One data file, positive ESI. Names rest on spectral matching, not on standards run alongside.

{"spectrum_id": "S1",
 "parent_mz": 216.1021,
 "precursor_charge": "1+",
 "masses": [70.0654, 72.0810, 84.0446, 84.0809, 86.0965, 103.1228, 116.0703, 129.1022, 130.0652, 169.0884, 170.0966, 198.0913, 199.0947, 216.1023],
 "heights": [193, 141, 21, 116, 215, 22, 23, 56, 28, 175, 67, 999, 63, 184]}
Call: Likely formula C13H13NO2 ([M+H]+, ion C13H14NO2+). (p = 0.93). It comes off at 2.0 min.
Peak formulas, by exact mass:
m/z 70.0654 C4H8N+
m/z 84.0809 C5H10N+
m/z 169.0884 C12H11N+•
m/z 170.0966 C12H12N+ (loss of CH2O2)
m/z 198.0913 C13H12NO+ (loss of H2O)
m/z 216.1023 C13H14NO2+ (precursor)

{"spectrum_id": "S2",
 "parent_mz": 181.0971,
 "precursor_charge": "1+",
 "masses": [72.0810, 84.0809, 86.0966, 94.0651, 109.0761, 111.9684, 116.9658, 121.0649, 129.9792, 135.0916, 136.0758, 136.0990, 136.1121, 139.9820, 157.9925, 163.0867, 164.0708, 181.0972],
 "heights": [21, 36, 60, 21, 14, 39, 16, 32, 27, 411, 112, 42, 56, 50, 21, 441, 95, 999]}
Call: Composition C9H13N2O2+; not identified further. (p = 1.00). It comes off at 2.0 min.
Peak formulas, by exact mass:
m/z 72.0810 C4H10N+
m/z 84.0809 C5H10N+ (loss of C4H3NO2)
m/z 94.0651 C6H8N+ (loss of C3H5NO2)
m/z 121.0649 C8H9O+ (loss of CH4N2O)
m/z 135.0916 C8H11N2+ (loss of CH2O2)
m/z 136.0758 C8H10NO+ (loss of CH3NO)
m/z 163.0867 C9H11N2O+ (loss of H2O)
m/z 164.0708 C9H10NO2+ (loss of NH3)
m/z 181.0972 C9H13N2O2+ (precursor)

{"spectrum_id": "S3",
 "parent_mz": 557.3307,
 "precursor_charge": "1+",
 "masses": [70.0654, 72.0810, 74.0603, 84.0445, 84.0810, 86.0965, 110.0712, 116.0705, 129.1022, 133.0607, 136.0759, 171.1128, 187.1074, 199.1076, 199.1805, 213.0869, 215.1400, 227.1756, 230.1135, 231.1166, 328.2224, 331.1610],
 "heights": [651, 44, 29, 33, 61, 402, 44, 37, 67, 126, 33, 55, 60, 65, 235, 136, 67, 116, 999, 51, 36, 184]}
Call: Likely formula C25H44N6O8 ([M+H]+, ion C25H45N6O8+). (p = 1.00). It comes off at 2.0 min.
Peak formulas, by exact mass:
m/z 70.0654 C4H8N+
m/z 72.0810 C4H10N+
m/z 84.0810 C5H10N+
m/z 86.0965 C5H12N+
m/z 110.0712 C5H8N3+
m/z 129.1022 C6H13N2O+
m/z 133.0607 C4H9N2O3+
m/z 171.1128 C8H15N2O2+
m/z 187.1074 C8H15N2O3+
m/z 199.1076 C9H15N2O3+
m/z 199.1805 C11H23N2O+
m/z 213.0869 C9H13N2O4+
m/z 215.1400 C10H19N2O3+
m/z 227.1756 C12H23N2O2+
m/z 230.1135 C9H16N3O4+
m/z 331.1610 C13H23N4O6+

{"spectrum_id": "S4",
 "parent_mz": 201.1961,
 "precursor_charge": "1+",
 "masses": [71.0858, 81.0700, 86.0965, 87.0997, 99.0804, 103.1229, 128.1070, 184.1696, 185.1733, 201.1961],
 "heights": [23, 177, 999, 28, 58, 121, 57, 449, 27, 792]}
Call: Level 2: C11H24N2O | [M+H]+ | CCCCCC(=O)NCCCCCN. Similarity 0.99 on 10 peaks. It comes off at 2.0 min.
Peak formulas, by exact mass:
m/z 71.0858 C5H11+
m/z 81.0700 C6H9+
m/z 86.0965 C5H12N+
m/z 99.0804 C6H11O+
m/z 103.1229 C5H15N2+ (loss of C6H10O)
m/z 128.1070 C7H14NO+ (loss of C4H11N)
m/z 184.1696 C11H22NO+ (loss of NH3)
m/z 201.1961 C11H25N2O+ (precursor)

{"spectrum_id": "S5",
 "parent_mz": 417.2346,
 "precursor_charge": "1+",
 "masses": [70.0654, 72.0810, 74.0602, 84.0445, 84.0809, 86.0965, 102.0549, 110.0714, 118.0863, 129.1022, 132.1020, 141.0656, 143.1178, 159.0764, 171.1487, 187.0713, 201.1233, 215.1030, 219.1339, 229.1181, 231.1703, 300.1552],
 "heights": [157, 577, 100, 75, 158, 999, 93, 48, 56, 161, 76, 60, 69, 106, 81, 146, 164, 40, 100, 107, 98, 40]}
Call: Likely formula C18H32N4O7 ([M+H]+, ion C18H33N4O7+). (p = 0.98). It comes off at 2.0 min.
Peak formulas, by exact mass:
m/z 70.0654 C4H8N+
m/z 72.0810 C4H10N+
m/z 74.0602 C3H8NO+
m/z 84.0445 C4H6NO+
m/z 84.0809 C5H10N+
m/z 86.0965 C5H12N+
m/z 102.0549 C4H8NO2+
m/z 110.0714 C5H8N3+
m/z 118.0863 C5H12NO2+
m/z 129.1022 C6H13N2O+
m/z 132.1020 C6H14NO2+
m/z 141.0656 C6H9N2O2+
m/z 143.1178 C7H15N2O+
m/z 159.0764 C6H11N2O3+
m/z 171.1487 C9H19N2O+
m/z 187.0713 C7H11N2O4+
m/z 201.1233 C9H17N2O3+
m/z 215.1030 C9H15N2O4+
m/z 219.1339 C9H19N2O4+
m/z 229.1181 C10H17N2O4+
m/z 231.1703 C11H23N2O3+
m/z 300.1552 C13H22N3O5+

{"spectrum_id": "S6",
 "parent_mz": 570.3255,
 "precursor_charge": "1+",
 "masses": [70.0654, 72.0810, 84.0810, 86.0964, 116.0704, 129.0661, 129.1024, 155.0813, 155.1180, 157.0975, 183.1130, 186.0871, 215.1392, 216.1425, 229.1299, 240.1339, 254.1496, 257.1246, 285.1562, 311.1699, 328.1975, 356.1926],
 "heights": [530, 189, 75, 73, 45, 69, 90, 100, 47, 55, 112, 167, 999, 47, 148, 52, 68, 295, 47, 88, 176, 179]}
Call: Likely formula C25H43N7O8 ([M+H]+, ion C25H44N7O8+). (p = 0.94). It comes off at 2.1 min.
Candidates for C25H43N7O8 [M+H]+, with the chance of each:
CC(N)C(=O)NCC(=O)NCC(=O)NC(C)C(=O)NC(C(=O)N1CCCC1C(=O)NC(C(=O)O)C(C)C)C(C)C (in silico), p=0.07
CC(NC(=O)CN)C(=O)NCC(=O)NC(C)C(=O)NC(C(=O)N1CCCC1C(=O)NC(C(=O)O)C(C)C)C(C)C (in silico), p=0.03
something else, p=0.90
Peak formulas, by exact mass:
m/z 70.0654 C4H8N+
m/z 72.0810 C4H10N+
m/z 84.0810 C5H10N+
m/z 86.0964 C5H12N+
m/z 116.0704 C5H10NO2+
m/z 129.0661 C5H9N2O2+
m/z 129.1024 C6H13N2O+
m/z 155.0813 C7H11N2O2+
m/z 155.1180 C8H15N2O+
m/z 157.0975 C7H13N2O2+
m/z 183.1130 C9H15N2O2+
m/z 186.0871 C7H12N3O3+
m/z 215.1392 C10H19N2O3+
m/z 229.1299 C9H17N4O3+
m/z 240.1339 C11H18N3O3+
m/z 254.1496 C12H20N3O3+
m/z 257.1246 C10H17N4O4+
m/z 285.1562 C12H21N4O4+
m/z 311.1699 C13H27O8+
m/z 356.1926 C15H26N5O5+

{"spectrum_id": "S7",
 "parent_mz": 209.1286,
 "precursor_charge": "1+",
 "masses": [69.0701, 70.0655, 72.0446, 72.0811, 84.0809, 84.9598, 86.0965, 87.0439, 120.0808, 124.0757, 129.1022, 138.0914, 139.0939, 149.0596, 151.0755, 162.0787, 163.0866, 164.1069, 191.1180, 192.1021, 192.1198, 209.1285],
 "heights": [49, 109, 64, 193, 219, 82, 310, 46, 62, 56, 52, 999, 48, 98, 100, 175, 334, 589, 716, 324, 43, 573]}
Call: Composition C11H17N2O2+; not identified further. (p = 0.94). It comes off at 2.1 min.
Peak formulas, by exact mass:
m/z 69.0701 C5H9+
m/z 70.0655 C4H8N+
m/z 72.0446 C3H6NO+
m/z 72.0811 C4H10N+
m/z 84.0809 C5H10N+
m/z 86.0965 C5H12N+
m/z 87.0439 C4H7O2+
m/z 120.0808 C8H10N+ (loss of C3H7NO2)
m/z 124.0757 C7H10NO+ (loss of C4H7NO)
m/z 129.1022 C6H13N2O+ (loss of C5H4O)
m/z 138.0914 C8H12NO+ (loss of C3H5NO)
m/z 149.0596 C9H9O2+ (loss of C2H8N2)
m/z 151.0755 C9H11O2+ (loss of C2H6N2)
m/z 162.0787 C9H10N2O+•
m/z 163.0866 C9H11N2O+ (loss of C2H6O)
m/z 164.1069 C10H14NO+ (loss of CH3NO)
m/z 191.1180 C11H15N2O+ (loss of H2O)
m/z 192.1021 C11H14NO2+ (loss of NH3)
m/z 209.1285 C11H17N2O2+ (precursor)

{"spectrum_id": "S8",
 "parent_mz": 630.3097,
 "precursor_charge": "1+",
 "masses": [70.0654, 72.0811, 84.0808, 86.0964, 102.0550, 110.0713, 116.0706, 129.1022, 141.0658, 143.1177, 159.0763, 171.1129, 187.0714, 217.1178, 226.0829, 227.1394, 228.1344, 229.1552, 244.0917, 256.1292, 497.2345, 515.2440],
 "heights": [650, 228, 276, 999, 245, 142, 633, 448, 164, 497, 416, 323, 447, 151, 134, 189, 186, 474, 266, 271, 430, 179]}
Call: Likely formula C26H43N7O11 ([M+H]+, ion C26H44N7O11+). (p = 0.91). It comes off at 2.1 min.
Peak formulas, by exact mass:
m/z 70.0654 C4H8N+
m/z 72.0811 C4H10N+
m/z 84.0808 C5H10N+
m/z 86.0964 C5H12N+
m/z 102.0550 C4H8NO2+
m/z 110.0713 C5H8N3+
m/z 116.0706 C5H10NO2+
m/z 129.1022 C6H13N2O+
m/z 141.0658 C6H9N2O2+
m/z 143.1177 C7H15N2O+
m/z 159.0763 C6H11N2O3+
m/z 171.1129 C8H15N2O2+
m/z 187.0714 C7H11N2O4+
m/z 217.1178 C9H17N2O4+
m/z 227.1394 C11H19N2O3+
m/z 228.1344 C10H18N3O3+
m/z 229.1552 C11H21N2O3+
m/z 244.0917 C7H12N6O4+•
m/z 256.1292 C11H18N3O4+
m/z 497.2345 C21H33N6O8+
m/z 515.2440 C21H35N6O9+

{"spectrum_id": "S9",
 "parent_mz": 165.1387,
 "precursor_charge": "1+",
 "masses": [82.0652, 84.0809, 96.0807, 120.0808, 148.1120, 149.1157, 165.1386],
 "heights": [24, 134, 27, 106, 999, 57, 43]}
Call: Composition C10H17N2+; not identified further. (p = 1.00). It comes off at 2.2 min.
Peak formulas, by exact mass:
m/z 84.0809 C5H10N+ (loss of C5H7N)
m/z 120.0808 C8H10N+ (loss of C2H7N)
m/z 148.1120 C10H14N+ (loss of NH3)
m/z 165.1386 C10H17N2+ (precursor)

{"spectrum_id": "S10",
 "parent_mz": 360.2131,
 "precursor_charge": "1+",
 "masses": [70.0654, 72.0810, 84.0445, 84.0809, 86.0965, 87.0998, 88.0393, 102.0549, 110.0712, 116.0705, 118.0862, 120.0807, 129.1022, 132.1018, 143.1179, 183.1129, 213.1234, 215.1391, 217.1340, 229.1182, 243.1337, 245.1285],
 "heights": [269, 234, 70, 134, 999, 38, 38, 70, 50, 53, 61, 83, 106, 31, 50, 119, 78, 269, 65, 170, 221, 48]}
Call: Likely formula C16H29N3O6 ([M+H]+, ion C16H30N3O6+). (p = 0.97). It comes off at 2.2 min.
Candidates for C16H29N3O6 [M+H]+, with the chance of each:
Ile-Glu-Val, CCC(C)C(N)C(=O)NC(CCC(=O)O)C(=O)NC(C(=O)O)C(C)C, p=0.43
Leu-Glu-Val, CC(C)CC(N)C(=O)NC(CCC(=O)O)C(=O)NC(C(=O)O)C(C)C, p=0.09
something else, p=0.48
Peak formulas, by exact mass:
m/z 70.0654 C4H8N+
m/z 72.0810 C4H10N+
m/z 84.0445 C4H6NO+
m/z 84.0809 C5H10N+
m/z 86.0965 C5H12N+
m/z 102.0549 C4H8NO2+
m/z 110.0712 C5H8N3+
m/z 116.0705 C5H10NO2+
m/z 118.0862 C5H12NO2+
m/z 120.0807 C8H10N+
m/z 129.1022 C6H13N2O+
m/z 143.1179 C7H15N2O+
m/z 183.1129 C9H15N2O2+
m/z 213.1234 C10H17N2O3+
m/z 215.1391 C10H19N2O3+
m/z 217.1340 C13H17N2O+
m/z 229.1182 C10H17N2O4+
m/z 243.1337 C11H19N2O4+
m/z 245.1285 C14H17N2O2+

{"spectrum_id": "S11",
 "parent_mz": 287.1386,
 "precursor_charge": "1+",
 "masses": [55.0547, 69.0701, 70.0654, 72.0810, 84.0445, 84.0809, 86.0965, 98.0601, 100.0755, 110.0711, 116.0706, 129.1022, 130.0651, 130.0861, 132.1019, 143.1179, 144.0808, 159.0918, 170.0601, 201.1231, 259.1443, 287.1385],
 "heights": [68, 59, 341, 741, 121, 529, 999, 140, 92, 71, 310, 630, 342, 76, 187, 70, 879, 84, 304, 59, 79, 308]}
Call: Composition C16H19N2O3+; not identified further. Likely class: Carboxylic acids and derivatives. (p = 0.99). It comes off at 2.2 min.
Peak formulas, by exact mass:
m/z 55.0547 C4H7+
m/z 69.0701 C5H9+
m/z 70.0654 C4H8N+
m/z 72.0810 C4H10N+
m/z 84.0445 C4H6NO+
m/z 84.0809 C5H10N+
m/z 86.0965 C5H12N+
m/z 98.0601 C5H8NO+
m/z 100.0755 C5H10NO+
m/z 116.0706 C5H10NO2+
m/z 129.1022 C6H13N2O+
m/z 130.0651 C9H8N+
m/z 130.0861 C6H12NO2+
m/z 132.1019 C6H14NO2+
m/z 144.0808 C10H10N+
m/z 159.0918 C10H11N2+
m/z 170.0601 C11H8NO+
m/z 259.1443 C15H19N2O2+ (loss of CO)
m/z 287.1385 C16H19N2O3+ (precursor)

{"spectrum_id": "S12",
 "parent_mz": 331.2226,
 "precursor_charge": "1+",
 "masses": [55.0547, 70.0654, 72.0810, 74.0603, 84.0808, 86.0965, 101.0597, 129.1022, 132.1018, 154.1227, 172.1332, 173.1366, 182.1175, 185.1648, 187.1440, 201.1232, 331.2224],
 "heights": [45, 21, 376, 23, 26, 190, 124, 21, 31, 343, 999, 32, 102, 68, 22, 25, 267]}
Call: Likely formula C16H30N2O5 ([M+H]+, ion C16H31N2O5+). Likely class: Carboxylic acids and derivatives. (p = 0.94). It comes off at 2.2 min.
Peak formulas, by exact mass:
m/z 55.0547 C4H7+
m/z 72.0810 C4H10N+
m/z 86.0965 C5H12N+
m/z 101.0597 C5H9O2+
m/z 154.1227 C9H16NO+
m/z 172.1332 C9H18NO2+
m/z 182.1175 C10H16NO2+
m/z 185.1648 C10H21N2O+
m/z 331.2224 C16H31N2O5+ (precursor)

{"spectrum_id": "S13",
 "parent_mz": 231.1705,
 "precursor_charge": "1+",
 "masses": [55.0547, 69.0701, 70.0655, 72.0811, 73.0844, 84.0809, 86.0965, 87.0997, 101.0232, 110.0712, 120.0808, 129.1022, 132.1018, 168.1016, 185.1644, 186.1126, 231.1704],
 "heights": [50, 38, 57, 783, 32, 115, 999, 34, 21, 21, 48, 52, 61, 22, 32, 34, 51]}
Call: Level 3: C11H22N2O3 | [M+H]+ | ValylIsoleucine or isomer | CCC(C)C(NC(=O)C(N)C(C)C)C(=O)O The isomer Leucylvaline (CC(C)CC(N)C(=O)NC(C(=O)O)C(C)C) fits about as well. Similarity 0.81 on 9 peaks. It comes off at 2.2 min.
Peak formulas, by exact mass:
m/z 55.0547 C4H7+
m/z 70.0655 C4H8N+
m/z 72.0811 C4H10N+
m/z 84.0809 C5H10N+
m/z 86.0965 C5H12N+
m/z 129.1022 C6H13N2O+
m/z 132.1018 C6H14NO2+ (loss of C5H9NO)
m/z 185.1644 C10H21N2O+ (loss of CH2O2)
m/z 231.1704 C11H23N2O3+ (precursor)

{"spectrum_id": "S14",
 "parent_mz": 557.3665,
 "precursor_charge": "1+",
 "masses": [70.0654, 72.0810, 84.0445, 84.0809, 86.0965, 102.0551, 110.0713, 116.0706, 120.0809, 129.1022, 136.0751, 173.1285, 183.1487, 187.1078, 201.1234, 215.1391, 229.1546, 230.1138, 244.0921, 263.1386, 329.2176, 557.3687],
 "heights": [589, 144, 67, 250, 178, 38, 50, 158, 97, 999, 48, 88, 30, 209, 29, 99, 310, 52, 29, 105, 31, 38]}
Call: Likely formula C26H48N6O7 ([M+H]+, ion C26H49N6O7+). (p = 0.95). It comes off at 2.2 min.
Peak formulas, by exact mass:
m/z 70.0654 C4H8N+
m/z 72.0810 C4H10N+
m/z 84.0445 C4H6NO+
m/z 84.0809 C5H10N+
m/z 86.0965 C5H12N+
m/z 110.0713 C5H8N3+
m/z 116.0706 C5H10NO2+
m/z 120.0809 C8H10N+
m/z 129.1022 C6H13N2O+
m/z 136.0751 C8H10NO+
m/z 173.1285 C8H17N2O2+
m/z 187.1078 C8H15N2O3+
m/z 215.1391 C10H19N2O3+
m/z 229.1546 C11H21N2O3+
m/z 230.1138 C9H16N3O4+
m/z 263.1386 C14H19N2O3+
m/z 557.3687 C26H49N6O7+ (precursor)

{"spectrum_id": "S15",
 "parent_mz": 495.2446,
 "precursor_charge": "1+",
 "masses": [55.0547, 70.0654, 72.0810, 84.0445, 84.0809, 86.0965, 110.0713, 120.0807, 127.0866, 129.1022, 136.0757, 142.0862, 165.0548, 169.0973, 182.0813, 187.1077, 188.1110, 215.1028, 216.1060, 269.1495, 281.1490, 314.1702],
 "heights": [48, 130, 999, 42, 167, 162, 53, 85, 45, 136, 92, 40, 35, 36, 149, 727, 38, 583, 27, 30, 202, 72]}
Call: Likely formula C23H34N4O8 ([M+H]+, ion C23H35N4O8+). (p = 1.00). It comes off at 2.3 min.
Candidates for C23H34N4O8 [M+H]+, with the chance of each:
CC(C)C(NC(=O)C(N)CC(=O)O)C(=O)NC(C(=O)NC(Cc1ccc(O)cc1)C(=O)O)C(C)C (in silico), p=0.09
CCCC(NC(=O)C(N)CC(=O)O)C(=O)NC(C(=O)NC(Cc1ccc(O)cc1)C(=O)O)C(C)C, p=0.04
something else, p=0.87
Peak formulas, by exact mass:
m/z 55.0547 C4H7+
m/z 70.0654 C4H8N+
m/z 72.0810 C4H10N+
m/z 84.0445 C4H6NO+
m/z 84.0809 C5H10N+
m/z 86.0965 C5H12N+
m/z 110.0713 C5H8N3+
m/z 120.0807 C8H10N+
m/z 127.0866 C6H11N2O+
m/z 129.1022 C6H13N2O+
m/z 136.0757 C8H10NO+
m/z 182.0813 C9H12NO3+
m/z 187.1077 C8H15N2O3+
m/z 215.1028 C9H15N2O4+
m/z 281.1490 C14H21N2O4+
m/z 314.1702 C14H24N3O5+

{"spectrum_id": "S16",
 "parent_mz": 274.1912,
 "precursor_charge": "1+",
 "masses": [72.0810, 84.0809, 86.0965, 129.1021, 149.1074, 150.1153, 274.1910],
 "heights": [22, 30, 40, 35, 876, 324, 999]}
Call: Formula C16H23N3O ([M+H]+), rings plus double bonds: 7. No structure assigned. It comes off at 2.3 min.
Peak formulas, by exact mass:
m/z 86.0965 C5H12N+
m/z 149.1074 C9H13N2+
m/z 150.1153 C9H14N2+•
m/z 274.1910 C16H24N3O+ (precursor)

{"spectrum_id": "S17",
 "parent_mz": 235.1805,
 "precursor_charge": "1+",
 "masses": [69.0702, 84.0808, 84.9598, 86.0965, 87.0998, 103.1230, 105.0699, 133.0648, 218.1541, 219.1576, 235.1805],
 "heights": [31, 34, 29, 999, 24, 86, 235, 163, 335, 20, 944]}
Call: Likely formula C14H22N2O ([M+H]+, ion C14H23N2O+). (p = 0.97). It comes off at 2.3 min.
Candidates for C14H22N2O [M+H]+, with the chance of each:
N-(5-aminopentyl)-3-phenylpropanamide, NCCCCCNC(=O)CCc1ccccc1 (in silico), p=0.13
N-(5-aminopentyl)-2-(4-methylphenyl)acetamide, Cc1ccc(CC(=O)NCCCCCN)cc1, p=0.04
something else, p=0.83
Peak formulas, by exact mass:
m/z 86.0965 C5H12N+
m/z 103.1230 C5H15N2+
m/z 105.0699 C8H9+
m/z 133.0648 C9H9O+
m/z 218.1541 C14H20NO+ (loss of NH3)
m/z 235.1805 C14H23N2O+ (precursor)

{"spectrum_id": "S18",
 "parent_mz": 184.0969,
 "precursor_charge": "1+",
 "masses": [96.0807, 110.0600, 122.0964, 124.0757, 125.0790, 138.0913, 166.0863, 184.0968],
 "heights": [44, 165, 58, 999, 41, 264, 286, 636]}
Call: Likely formula C9H13NO3 ([M+H]+, ion C9H14NO3+). (p = 0.92). It comes off at 2.3 min.
Candidates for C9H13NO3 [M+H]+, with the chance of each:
CC1(C)OC(=O)C2C(=O)NCCC21, p=0.07
O=C(O)CC12CCCN1C(=O)CC2 (in silico), p=0.04
something else, p=0.89
Peak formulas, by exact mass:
m/z 96.0807 C6H10N+ (loss of C3H4O3)
m/z 110.0600 C6H8NO+ (loss of C3H6O2)
m/z 122.0964 C8H12N+ (loss of CH2O3)
m/z 124.0757 C7H10NO+ (loss of C2H4O2)
m/z 138.0913 C8H12NO+ (loss of CH2O2)
m/z 166.0863 C9H12NO2+ (loss of H2O)
m/z 184.0968 C9H14NO3+ (precursor)

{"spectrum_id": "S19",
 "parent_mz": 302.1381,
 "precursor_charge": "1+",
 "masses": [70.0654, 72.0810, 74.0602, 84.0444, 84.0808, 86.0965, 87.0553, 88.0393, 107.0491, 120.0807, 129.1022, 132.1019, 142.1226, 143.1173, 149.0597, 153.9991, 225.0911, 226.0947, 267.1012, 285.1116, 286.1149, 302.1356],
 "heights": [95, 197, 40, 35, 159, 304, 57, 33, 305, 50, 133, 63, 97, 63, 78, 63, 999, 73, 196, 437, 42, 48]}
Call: Composition C17H20NO4+; not identified further. (p = 0.98). It comes off at 2.3 min.
Peak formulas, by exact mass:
m/z 107.0491 C7H7O+
m/z 149.0597 C9H9O2+
m/z 225.0911 C15H13O2+ (loss of C2H7NO2)
m/z 267.1012 C17H15O3+ (loss of H2O + NH3)
m/z 285.1116 C17H17O4+ (loss of NH3)
m/z 302.1356 C17H20NO4+ (precursor)

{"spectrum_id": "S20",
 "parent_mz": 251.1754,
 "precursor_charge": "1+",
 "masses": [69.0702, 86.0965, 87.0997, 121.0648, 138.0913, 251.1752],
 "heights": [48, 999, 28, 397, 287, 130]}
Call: Likely formula C14H22N2O2 ([M+H]+, ion C14H23N2O2+). (p = 1.00). It comes off at 2.3 min.
Peak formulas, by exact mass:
m/z 69.0702 C5H9+
m/z 86.0965 C5H12N+
m/z 121.0648 C8H9O+
m/z 138.0913 C8H12NO+
m/z 251.1752 C14H23N2O2+ (precursor)

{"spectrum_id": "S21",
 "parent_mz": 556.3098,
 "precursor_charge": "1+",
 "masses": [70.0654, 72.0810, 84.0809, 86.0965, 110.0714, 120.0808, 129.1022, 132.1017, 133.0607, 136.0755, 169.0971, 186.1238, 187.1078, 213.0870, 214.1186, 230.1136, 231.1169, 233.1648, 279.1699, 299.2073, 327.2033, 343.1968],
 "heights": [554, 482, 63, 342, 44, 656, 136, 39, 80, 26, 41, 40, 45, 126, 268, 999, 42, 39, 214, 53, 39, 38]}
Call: Likely formula C24H41N7O8 ([M+H]+, ion C24H42N7O8+). (p = 0.95). It comes off at 2.3 min.
Peak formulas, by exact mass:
m/z 70.0654 C4H8N+
m/z 72.0810 C4H10N+
m/z 84.0809 C5H10N+
m/z 86.0965 C5H12N+
m/z 110.0714 C5H8N3+
m/z 120.0808 C8H10N+
m/z 129.1022 C6H13N2O+
m/z 133.0607 C4H9N2O3+
m/z 169.0971 C8H13N2O2+
m/z 187.1078 C8H15N2O3+
m/z 213.0870 C9H13N2O4+
m/z 214.1186 C9H16N3O3+
m/z 230.1136 C9H16N3O4+
m/z 279.1699 C15H23N2O3+
m/z 299.2073 C14H27N4O3+

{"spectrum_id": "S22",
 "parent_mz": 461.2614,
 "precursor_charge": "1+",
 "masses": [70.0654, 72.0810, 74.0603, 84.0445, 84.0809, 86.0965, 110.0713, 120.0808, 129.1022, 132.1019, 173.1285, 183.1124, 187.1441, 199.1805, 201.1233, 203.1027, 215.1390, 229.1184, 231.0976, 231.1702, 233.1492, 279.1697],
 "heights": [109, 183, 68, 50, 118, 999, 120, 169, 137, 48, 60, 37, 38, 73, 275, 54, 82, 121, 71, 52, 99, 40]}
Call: Likely formula C20H36N4O8 ([M+H]+, ion C20H37N4O8+). (p = 0.92). It comes off at 2.3 min.
Peak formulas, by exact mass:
m/z 70.0654 C4H8N+
m/z 72.0810 C4H10N+
m/z 74.0603 C3H8NO+
m/z 84.0445 C4H6NO+
m/z 84.0809 C5H10N+
m/z 86.0965 C5H12N+
m/z 110.0713 C5H8N3+
m/z 120.0808 C8H10N+
m/z 129.1022 C6H13N2O+
m/z 132.1019 C6H14NO2+
m/z 173.1285 C8H17N2O2+
m/z 199.1805 C11H23N2O+
m/z 201.1233 C9H17N2O3+
m/z 203.1027 C8H15N2O4+
m/z 215.1390 C10H19N2O3+
m/z 229.1184 C10H17N2O4+
m/z 231.0976 C9H15N2O5+
m/z 231.1702 C11H23N2O3+
m/z 233.1492 C10H21N2O4+
m/z 279.1697 C15H23N2O3+

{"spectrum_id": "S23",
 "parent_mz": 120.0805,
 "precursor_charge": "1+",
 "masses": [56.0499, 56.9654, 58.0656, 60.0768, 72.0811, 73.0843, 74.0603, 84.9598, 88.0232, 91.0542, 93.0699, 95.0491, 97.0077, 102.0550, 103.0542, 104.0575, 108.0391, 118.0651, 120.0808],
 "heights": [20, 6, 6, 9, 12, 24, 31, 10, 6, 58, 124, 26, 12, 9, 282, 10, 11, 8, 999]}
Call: Composition C8H10N+; not identified further. (p = 1.00). It comes off at 2.4 min.
Peak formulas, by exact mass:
m/z 56.0499 C3H6N+ (loss of C5H4)
m/z 91.0542 C7H7+ (loss of CH3N)
m/z 93.0699 C7H9+ (loss of HCN)
m/z 103.0542 C8H7+ (loss of NH3)
m/z 120.0808 C8H10N+ (precursor)

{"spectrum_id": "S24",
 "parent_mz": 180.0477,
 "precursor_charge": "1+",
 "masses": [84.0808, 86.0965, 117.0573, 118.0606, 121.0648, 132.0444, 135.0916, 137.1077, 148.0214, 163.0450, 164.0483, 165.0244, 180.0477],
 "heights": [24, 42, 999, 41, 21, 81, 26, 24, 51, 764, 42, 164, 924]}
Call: Likely formula C9H9NOS ([M+H]+, ion C9H10NOS+). Likely class: Indoles and derivatives. (p = 0.99). It comes off at 2.4 min.
Candidates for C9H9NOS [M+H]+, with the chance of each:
3-methylsulfinyl-1H-indole, CS(=O)c1c[nH]c2ccccc12, p=0.20
something else, p=0.80
Peak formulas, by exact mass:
m/z 117.0573 C8H7N+•
m/z 132.0444 C8H6NO+ (loss of CH4S)
m/z 148.0214 C8H6NS+ (loss of CH4O)
m/z 163.0450 C9H9NS+•
m/z 165.0244 C8H7NOS+•
m/z 180.0477 C9H10NOS+ (precursor)

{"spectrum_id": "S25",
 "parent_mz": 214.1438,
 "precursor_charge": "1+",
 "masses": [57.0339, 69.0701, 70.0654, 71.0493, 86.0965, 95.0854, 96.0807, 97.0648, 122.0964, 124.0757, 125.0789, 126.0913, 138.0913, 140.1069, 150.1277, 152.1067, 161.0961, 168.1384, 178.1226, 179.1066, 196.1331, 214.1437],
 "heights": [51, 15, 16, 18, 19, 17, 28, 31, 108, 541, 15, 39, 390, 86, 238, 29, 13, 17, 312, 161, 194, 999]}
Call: Composition C11H20NO3+; not identified further. (p = 1.00). It comes off at 2.4 min.
Peak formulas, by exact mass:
m/z 57.0339 C3H5O+
m/z 96.0807 C6H10N+
m/z 97.0648 C6H9O+
m/z 122.0964 C8H12N+ (loss of C3H8O3)
m/z 124.0757 C7H10NO+ (loss of C4H10O2)
m/z 126.0913 C7H12NO+ (loss of C4H8O2)
m/z 138.0913 C8H12NO+ (loss of C3H8O2)
m/z 140.1069 C8H14NO+ (loss of C3H6O2)
m/z 150.1277 C10H16N+ (loss of CH2O2 + H2O)
m/z 152.1067 C9H14NO+ (loss of C2H6O2)
m/z 178.1226 C11H16NO+ (loss of 2 H2O)
m/z 179.1066 C11H15O2+ (loss of H2O + NH3)
m/z 196.1331 C11H18NO2+ (loss of H2O)
m/z 214.1437 C11H20NO3+ (precursor)

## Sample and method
Sample origin: Homo sapiens
Instrument: Q Exactive
Preparation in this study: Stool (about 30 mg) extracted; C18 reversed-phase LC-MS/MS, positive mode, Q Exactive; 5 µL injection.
Sample metadata: method: C18 reversed-phase, positive mode, Q Exactive; clinical group: inflammatory bowel disease; material: feces
Title: SEED - Hyperbaric
Repository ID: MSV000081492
